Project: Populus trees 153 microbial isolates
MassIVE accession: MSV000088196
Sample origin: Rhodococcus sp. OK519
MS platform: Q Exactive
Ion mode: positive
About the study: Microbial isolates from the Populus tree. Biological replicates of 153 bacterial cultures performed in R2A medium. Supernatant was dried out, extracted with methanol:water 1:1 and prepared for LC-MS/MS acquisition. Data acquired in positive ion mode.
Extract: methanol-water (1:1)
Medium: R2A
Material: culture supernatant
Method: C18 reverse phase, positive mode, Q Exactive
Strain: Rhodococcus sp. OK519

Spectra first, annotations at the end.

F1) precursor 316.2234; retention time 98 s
strong (>30%): 171.1495 [C9H19N2O+] 199.1444 [C10H19N2O2+]
medium (5-30%): 217.1551 [C10H21N2O3+] 172.1528
weak (<5%): 157.0975 [C7H13N2O2+] 185.0924 [C8H13N2O3+] 116.0708 166.0866 120.0810 173.1287 200.1477 229.1552 118.0864 219.1343 129.1024 215.1396
F2) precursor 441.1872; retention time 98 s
strong (>30%): 321.1449 [C16H21N2O5+] 112.0758 [C6H10NO+] 405.1661 [C20H25N2O7+] 279.1342 [C14H19N2O4+]
medium (5-30%): 322.1483 406.1694 275.1393 [C15H19N2O3+] 245.1135 [C10H17N2O5+] 232.1183 [C10H18NO5+] 303.1343 [C16H19N2O4+]
weak (<5%): 196.0970 [C10H14NO3+] 224.0920 [C11H14NO4+] 214.1076 [C10H16NO4+] 280.1378 113.0791 357.1449 387.1556 423.1769 260.0920 308.1134 441.1870 [C20H29N2O9+ (precursor)]
F3) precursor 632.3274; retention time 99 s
strong (>30%): 301.1148 [C11H17N4O6+] 400.1834 [C16H26N5O7+]
medium (5-30%): 372.1882 283.1041 [C11H15N4O5+] 383.1565 485.2728 355.1614 190.0823 [C6H12N3O4+] 468.2459 129.1024 382.1737 173.0560 [C6H9N2O4+] 101.0711 [C4H9N2O+] 302.1180 273.1195 [C10H17N4O5+] 337.1519 [C15H21N4O5+] 305.1134 [C15H17N2O5+] 513.2681 [C22H37N6O8+] 369.1772 354.1783 [C15H24N5O5+] 186.0873 [C7H12N3O3+] 110.0714 [C5H8N3+] 185.1653 [C10H21N2O+] 211.1082 [C10H15N2O3+] 228.1350 [C10H18N3O3+] 217.1341 [C13H17N2O+]
weak (<5%): 255.1093 [C10H15N4O4+] 215.1396 [C10H19N2O3+]
F4) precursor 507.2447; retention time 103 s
strong (>30%): 344.1822 [C15H26N3O6+] 261.1238 [C14H17N2O3+] 197.1287 [C10H17N2O2+] 233.1289 [C13H17N2O2+] 507.2455 [C24H35N4O8+ (precursor)] 169.1338 [C9H17N2O+] 136.0759 [C8H10NO+] 247.1293 [C10H19N2O5+]
medium (5-30%): 360.1924 [C19H26N3O4+] 310.1766 [C15H24N3O4+] 148.0607 [C5H10NO4+] 129.1024 213.1238 [C10H17N2O3+] 345.1855 407.2298 [C20H31N4O5+] 364.2235 [C19H30N3O4+] 262.1276 110.0713 [C5H8N3+] 234.1326 112.0759 [C6H10NO+] 311.1798 211.1443 [C11H19N2O2+] 116.0708 [C5H10NO2+] 120.0810 126.0551 [C6H8NO2+] 198.1320
weak (<5%): 408.2327 470.2147
F5) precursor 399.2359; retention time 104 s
strong (>30%): 399.2357 [C17H31N6O5+ (precursor)] 286.1514 [C11H20N5O4+]
medium (5-30%): 268.1408 [C11H18N5O3+] 251.1143 [C11H15N4O3+]
weak (<5%): 287.1552 209.0924 [C10H13N2O3+] 240.1458 [C10H18N5O2+] 132.1021 116.0708 110.0715 364.1773 365.1825 382.2095 229.1550 112.0871
F6) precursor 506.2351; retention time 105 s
strong (>30%): 470.2138 [C21H32N3O9+] 211.1443 [C11H19N2O2+] 344.1820 [C15H26N3O6+] 112.0758 [C6H10NO+] 197.1286 [C10H17N2O2+] 239.1393 [C12H19N2O3+] 221.1288 [C12H17N2O2+] 422.1926 [C20H28N3O7+] 386.1926 [C17H28N3O7+] 169.1337 [C9H17N2O+] 247.1292 [C10H19N2O5+]
medium (5-30%): 295.1656 [C15H23N2O4+] 323.1606 [C16H23N2O5+] 452.2032 [C21H30N3O8+] 232.1183 [C10H18NO5+] 261.1237 [C14H17N2O3+] 471.2171 224.0920 [C11H14NO4+] 233.1290 [C13H17N2O2+] 193.1338 [C11H17N2O+] 368.1820 [C17H26N3O6+] 488.2242 [C21H34N3O10+] 165.1388 [C10H17N2+] 148.0606 [C5H10NO4+] 214.1076 [C10H16NO4+] 183.1494 [C10H19N2O+] 325.1397 [C15H21N2O6+] 196.0970 [C10H14NO3+]
F7) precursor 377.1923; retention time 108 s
strong (>30%): 257.1497 [C12H21N2O4+] 341.1709 [C16H25N2O6+] 112.0757 [C6H10NO+] 215.1392 [C10H19N2O3+]
medium (5-30%): 258.1533 342.1742 232.1181 [C10H18NO5+]
weak (<5%): 211.1442 [C11H19N2O2+] 359.1814 [C16H27N2O7+] 377.1921 [C16H29N2O8+ (precursor)] 196.0968 279.1340 214.1074 239.1391 216.1427 323.1604 224.0918
F8) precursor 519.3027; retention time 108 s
strong (>30%): 465.2715 [C23H37N4O6+] 357.2502 [C17H33N4O4+] 381.2502 [C19H33N4O4+] 447.2608 483.2820 [C23H39N4O7+] 435.2606 147.1130 [C6H15N2O2+]
medium (5-30%): 484.2298 183.1494 [C10H19N2O+] 255.1343 [C12H19N2O4+] 355.2344 [C17H31N4O4+] 436.2080 211.1444 [C11H19N2O2+] 214.1077 [C10H16NO4+] 501.2929 [C23H41N4O8+] 466.2742 129.1024 263.1395 [C14H19N2O3+] 358.2536 235.1444 [C13H19N2O2+] 327.1919 [C16H27N2O5+] 268.1659 [C13H22N3O3+] 239.1393 [C12H19N2O3+] 291.1708 448.2640 368.2185 [C18H30N3O5+] 130.0864 [C6H12NO2+] 181.1338 [C10H17N2O+]
F9) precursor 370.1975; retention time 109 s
strong (>30%): 239.1030 [C11H15N2O4+] 183.1131 [C9H15N2O2+] 370.1975 [C17H28N3O6+ (precursor)] 273.1449 [C12H21N2O5+] 272.1609 [C12H22N3O4+] 195.1494 [C11H19N2O+] 211.1081 [C10H15N2O3+]
medium (5-30%): 129.1024 110.0714 [C5H8N3+] 209.1289 [C11H17N2O2+] 255.1345 [C12H19N2O4+] 144.1021 [C7H14NO2+] 155.0818 [C7H11N2O2+] 169.1337 [C9H17N2O+] 156.0771 [C6H10N3O2+] 197.1286 [C10H17N2O2+] 120.0810 116.0708 [C5H10NO2+] 352.1867 [C17H26N3O5+] 166.0866 [C9H12NO2+] 102.0552 [C4H8NO2+] 136.0759 [C8H10NO+] 132.1023 [C6H14NO2+] 175.1191 215.1396 [C10H19N2O3+] 223.1449 [C12H19N2O2+] 185.1288 [C9H17N2O2+] 254.1509 [C12H20N3O3+]
F10) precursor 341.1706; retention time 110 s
strong (>30%): 341.1710 [C16H25N2O6+ (precursor)]
medium (5-30%): 196.0971 [C10H14NO3+] 224.0921 [C11H14NO4+] 128.0820 178.0865 [C10H12NO2+] 129.1024 180.0770 181.0806 272.1554 323.1602 [C16H23N2O5+] 110.0715 293.1501 [C15H21N2O4+] 314.1661 120.0810 116.0708 [C5H10NO2+] 251.1500 213.1236 [C10H17N2O3+] 112.0758 [C6H10NO+] 225.1235 [C11H17N2O3+] 197.1286 [C10H17N2O2+]
weak (<5%): 166.0865 [C9H12NO2+] 169.1340 [C9H17N2O+] 295.1654 [C15H23N2O4+] 167.1183 [C9H15N2O+] 130.0865 156.0770 244.1181 [C11H18NO5+] 206.1341
F11) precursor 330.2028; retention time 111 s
strong (>30%): 330.2027 [C15H28N3O5+ (precursor)] 171.1130 [C8H15N2O2+] 185.1287 [C9H17N2O2+] 183.1495 [C10H19N2O+]
medium (5-30%): 199.1080 [C9H15N2O3+] 211.1444 [C11H19N2O2+] 234.1243 [C12H16N3O2+] 129.1024 120.0809 233.1498 [C10H21N2O4+] 213.1236 [C10H17N2O3+] 217.1189 [C9H17N2O4+] 116.0708 [C5H10NO2+] 132.1021 [C6H14NO2+] 110.0714 [C5H8N3+] 215.1396 [C10H19N2O3+] 313.0988 312.1922 [C15H26N3O4+] 129.0660 [C5H9N2O2+] 143.1180 [C7H15N2O+] 130.0865 [C6H12NO2+] 175.1192 147.1127 [C6H15N2O2+] 157.1338 [C8H17N2O+] 128.1073 [C7H14NO+]
weak (<5%): 180.0656 [C9H10NO3+] 287.1395 229.1548 [C11H21N2O3+]
F12) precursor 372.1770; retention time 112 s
strong (>30%): 148.0606 [C5H10NO4+] 197.1286 [C10H17N2O2+] 130.0500 [C5H8NO3+] 102.0551 [C4H8NO2+]
medium (5-30%): 225.1237 [C11H17N2O3+] 129.1024 198.1322
weak (<5%): 129.0660 [C5H9N2O2+] 126.0550 [C6H8NO2+] 110.0714 141.0660 149.0639 136.0759 156.0771 155.0817 116.0707 120.0809 128.0706
F13) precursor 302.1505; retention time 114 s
strong (>30%): 158.0967 [C11H12N+] 302.1503 [C16H20N3O3+ (precursor)]
medium (5-30%): 143.1181 [C7H15N2O+] 205.0974 [C11H13N2O2+] 285.1237 [C16H17N2O3+] 185.1076 [C12H13N2+] 188.0708 [C11H10NO2+] 170.0965 [C12H12N+] 184.0760 [C12H10NO+] 168.0810 [C12H10N+] 196.0759 [C13H10NO+] 145.0610 [C5H9N2O3+] 159.1000 171.1130 [C8H15N2O2+] 158.1178 [C8H16NO2+]
weak (<5%): 130.0653 [C9H8N+] 259.1081 [C14H15N2O3+] 144.0810 [C10H10N+] 257.1863 187.1232 [C12H15N2+] 144.1021 [C7H14NO2+] 129.1023 159.0920 [C10H11N2+] 170.0603 142.0866 144.0658 157.1339 112.0758
F14) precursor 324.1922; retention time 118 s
strong (>30%): 209.1287 [C11H17N2O2+] 153.1388 [C9H17N2+] 181.1337 [C10H17N2O+]
medium (5-30%): 324.1918 [C16H26N3O4+ (precursor)] 128.0707 [C6H10NO2+] 227.1392 [C11H19N2O3+] 210.1322 130.0864 [C6H12NO2+]
weak (<5%): 154.1421 277.1551 [C15H21N2O3+] 182.1373 120.0809
F15) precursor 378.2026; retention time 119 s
strong (>30%): 215.1394 [C10H19N2O3+] 279.1342 [C14H19N2O4+]
medium (5-30%): 233.1288 [C13H17N2O2+] 257.1499 [C12H21N2O4+] 259.1656 [C12H23N2O4+] 136.0759 [C8H10NO+] 114.0915 [C6H12NO+] 341.1712 112.0758 [C6H10NO+] 261.1236 [C14H17N2O3+] 378.2024 [C19H28N3O5+ (precursor)] 297.0536 169.1338 [C9H17N2O+] 289.1549 [C16H21N2O3+] 272.1283 [C16H18NO3+] 216.1430 197.1286 [C10H17N2O2+] 342.1744 258.1541 290.1586 295.1656 [C15H23N2O4+] 217.1550 [C10H21N2O3+] 254.1178 [C16H16NO2+]
weak (<5%): 273.1318 155.0817 [C7H11N2O2+] 127.0868 [C6H11N2O+] 280.1382 255.1215
F16) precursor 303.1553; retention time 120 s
strong (>30%): 144.0657 [C6H10NO3+]
medium (5-30%): 158.1178 [C8H16NO2+] 258.1339 [C12H20NO5+] 194.1178 [C11H16NO2+] 102.0551 [C4H8NO2+]
weak (<5%): 160.0970 [C7H14NO3+] 213.1236 [C10H17N2O3+] 114.0915 [C6H12NO+] 144.1020 130.0653 145.0689 212.1284 303.1549 [C13H23N2O6+ (precursor)] 268.1183 263.1392 142.0864 132.1021 186.1127
F17) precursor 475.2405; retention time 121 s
strong (>30%): 245.0772 [C9H13N2O6+] 247.1293 [C10H19N2O5+] 229.1187 [C10H17N2O4+] 201.1236 [C9H17N2O3+] 129.1024 344.1459 [C14H22N3O7+] 110.0715 [C5H8N3+] 215.1031 [C9H15N2O4+] 213.1237 [C10H17N2O3+] 243.1343 [C11H19N2O4+] 132.1021 [C6H14NO2+] 187.1080 [C8H15N2O3+] 376.1711 [C15H26N3O8+] 102.0551 [C4H8NO2+] 116.0707 [C5H10NO2+]
medium (5-30%): 175.1192 [C6H15N4O2+] 358.1613 [C15H24N3O7+] 158.0970 [C11H12N+] 197.1286 [C10H17N2O2+] 130.0501 [C5H8NO3+] 217.0825 [C8H13N2O5+] 136.0760 [C8H10NO+] 298.1400 [C13H20N3O5+] 475.2418 [C20H35N4O9+ (precursor)] 316.1508 [C13H22N3O6+] 239.1393 [C12H19N2O3+] 229.1554 [C11H21N2O3+] 120.0809
F18) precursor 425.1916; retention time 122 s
strong (>30%): 389.1713 [C20H25N2O6+] 305.1501 [C16H21N2O4+] 112.0758 [C6H10NO+] 156.0771
medium (5-30%): 110.0715 215.1394 [C10H19N2O3+] 341.1501 [C19H21N2O4+] 263.1394 [C14H19N2O3+] 390.1746 213.1236 [C10H17N2O3+] 116.0708 [C5H10NO2+] 243.1344 [C11H19N2O4+] 129.1024 214.1271 306.1536 136.0759 [C8H10NO+] 425.1921 [C20H29N2O8+ (precursor)] 120.0809 166.0866 [C9H12NO2+] 293.1131 [C14H17N2O5+] 243.1708 [C12H23N2O3+]
weak (<5%): 182.0815 [C9H12NO3+] 196.0971 [C10H14NO3+] 371.1610 [C20H23N2O5+] 407.1822 [C20H27N2O7+] 232.1180 [C10H18NO5+] 287.1397 259.1446
F19) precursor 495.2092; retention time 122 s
strong (>30%): 281.1136 [C13H17N2O5+] 166.0866 [C9H12NO2+] 215.1031 [C9H15N2O4+] 330.1299 [C13H20N3O7+] 187.1080 [C8H15N2O3+] 120.0809 231.0616 [C8H11N2O6+] 410.2289 235.1081 [C12H15N2O3+] 169.0974 [C8H13N2O2+] 110.0714 [C5H8N3+]
medium (5-30%): 263.1031 [C13H15N2O4+] 411.2325 129.1023 246.0765 [C13H12NO4+] 176.0920 [C7H14NO4+] 293.1497 [C15H21N2O4+] 116.0707 [C5H10NO2+] 221.0926 [C11H13N2O3+] 440.2389 265.1548 [C14H21N2O3+] 219.1343 [C9H19N2O4+] 203.0663 [C7H11N2O5+] 230.1392 [C11H20NO4+] 381.2135 [C18H29N4O5+] 412.1872 156.0769 [C6H10N3O2+] 185.0560 [C7H9N2O4+]
F20) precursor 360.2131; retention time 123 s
strong (>30%): 158.0967 [C11H12N+] 215.1394 [C10H19N2O3+] 197.1287 [C10H17N2O2+] 118.0864 [C5H12NO2+]
medium (5-30%): 243.1343 [C11H19N2O4+] 229.1187 [C10H17N2O4+] 343.1294 185.0560 [C7H9N2O4+] 132.1021 [C6H14NO2+] 185.1076 [C12H13N2+] 201.1235 [C9H17N2O3+] 183.1131 [C9H15N2O2+] 225.1237 [C11H17N2O3+] 217.1339 [C13H17N2O+] 213.1237 [C10H17N2O3+] 196.0759 [C13H10NO+] 129.0660 [C5H9N2O2+] 159.1001 184.0760 [C12H10NO+] 203.0665 [C7H11N2O5+] 170.0967 [C12H12N+] 247.1291 [C10H19N2O5+] 148.0606 [C5H10NO4+] 168.0810 [C12H10N+] 102.0551 [C4H8NO2+] 216.1431 130.0501 [C5H8NO3+] 245.1289 [C14H17N2O2+]
F21) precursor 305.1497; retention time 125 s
strong (>30%): 112.0758 [C6H10NO+] 305.1493 [C16H21N2O4+ (precursor)]
medium (5-30%): 208.0970 [C11H14NO3+] 259.1445 [C15H19N2O2+]
weak (<5%): 287.1393 [C16H19N2O3+] 113.0790 146.0965
F22) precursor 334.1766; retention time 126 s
strong (>30%): 263.1394 [C14H19N2O3+] 141.1024 [C7H13N2O+] 188.0709 [C11H10NO2+] 169.0974 [C8H13N2O2+]
medium (5-30%): 120.0810 334.1759 [C17H24N3O4+ (precursor)] 217.1340 [C13H17N2O+] 142.0865 [C7H12NO2+] 264.1430 166.0864 [C9H12NO2+] 205.0975 [C11H13N2O2+] 129.1024
weak (<5%): 211.0716 [C9H11N2O4+] 245.1290 [C14H17N2O2+] 237.1237 [C12H17N2O3+] 187.1079 [C8H15N2O3+] 189.0743 116.0708 110.0714 272.1284 289.1549 218.1385 229.1548 132.1021 102.0551 170.1007 130.0501 159.0922

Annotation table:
F1 (316.2234): C15H30N3O4+; most likely C15H29N3O4 as [M+H]+. No structure assigned.
Chance of each structure for C15H29N3O4 [M+H]+: CC(C)C(N)C(=O)NC(C(=O)NC(C(=O)O)C(C)C)C(C)C: 46%; other: 54%
F2 (441.1872): C20H29N2O9+; most likely C20H28N2O9 as [M+H]+. No structure assigned. Class: Carboxylic acids and derivatives.
F3 (632.3274): C26H46N7O11+; most likely C26H45N7O11 as [M+H]+. No structure assigned.
F4 (507.2447): C24H35N4O8+; most likely C24H34N4O8 as [M+H]+. No structure assigned. Class: Polypeptides.
Chance of each structure for C24H34N4O8 [M+H]+: CC(C)C(NC(=O)C1CCCN1C(=O)C(N)Cc1ccc(O)cc1)C(=O)NC(CCC(=O)O)C(=O)O (in silico): 16%; other: 84%
F5 (399.2359): C17H31N6O5+; most likely C17H30N6O5 as [M+H]+. No structure assigned.
F6 (506.2351): C21H36N3O11+; most likely C21H35N3O11 as [M+H]+. No structure assigned.
F7 (377.1923): C16H29N2O8+; most likely C16H28N2O8 as [M+H]+. No structure assigned.
F8 (519.3027): C23H43N4O9+; most likely C23H42N4O9 as [M+H]+. No structure assigned.
F9 (370.1975): C17H28N3O6+; most likely C17H27N3O6 as [M+H]+. No structure assigned.
F10 (341.1706): The ion is C16H25N2O6+.
F11 (330.2028): C15H28N3O5+; most likely C15H27N3O5 as [M+H]+. No structure assigned.
Chance of each structure for C15H27N3O5 [M+H]+: Leu-Pro-Thr, CC(C)CC(N)C(=O)N1CCCC1C(=O)NC(C(=O)O)C(C)O: 10%; Ile-Pro-Thr, CCC(C)C(N)C(=O)N1CCCC1C(=O)NC(C(=O)O)C(C)O: 5%; other: 85%
F12 (372.1770): C16H26N3O7+; most likely C16H25N3O7 as [M+H]+. No structure assigned. Class: Polypeptides.
Chance of each structure for C16H25N3O7 [M+H]+: CC(C)CC(NC(=O)C1CCC(=O)N1)C(=O)NC(CCC(=O)O)C(=O)O (in silico): 11%; CCC(C)C(NC(=O)C1CCC(=O)N1)C(=O)NC(CCC(=O)O)C(=O)O (in silico): 3%; other: 86%
F13 (302.1505): C16H20N3O3+; most likely C16H19N3O3 as [M+H]+. No structure assigned.
Chance of each structure for C16H19N3O3 [M+H]+: CC(NC(=O)C1Cc2c([nH]c3ccccc23)C(C)N1)C(=O)O (in silico): 16%; other: 84%
F14 (324.1922): C16H26N3O4+; most likely C16H25N3O4 as [M+H]+. No structure assigned. Class: Carboxylic acids and derivatives.
F15 (378.2026): The ion is C19H28N3O5+. May be an in-source fragment.
F16 (303.1553): C13H23N2O6+; most likely C13H22N2O6 as [M+H]+. No structure assigned. Class: Carboxylic acids and derivatives.
F17 (475.2405): C20H35N4O9+; most likely C20H34N4O9 as [M+H]+. No structure assigned. Class: Polypeptides.
F18 (425.1916): C20H29N2O8+; most likely C20H28N2O8 as [M+H]+. No structure assigned. Class: Carboxylic acids and derivatives.
F19 (495.2092): C22H31N4O9+; most likely C22H30N4O9 as [M+H]+. No structure assigned. Class: Polypeptides.
Chance of each structure for C22H30N4O9 [M+H]+: CC(C)C(N)C(=O)NC(CC(=O)O)C(=O)NC(CC(=O)O)C(=O)NC(Cc1ccccc1)C(=O)O (in silico): 16%; other: 84%
F20 (360.2131): C16H30N3O6+; most likely C16H29N3O6 as [M+H]+. No structure assigned.
F21 (305.1497): The ion is C16H21N2O4+. Class: Carboxylic acids and derivatives.
F22 (334.1766): C17H24N3O4+; most likely C17H23N3O4 as [M+H]+. No structure assigned.
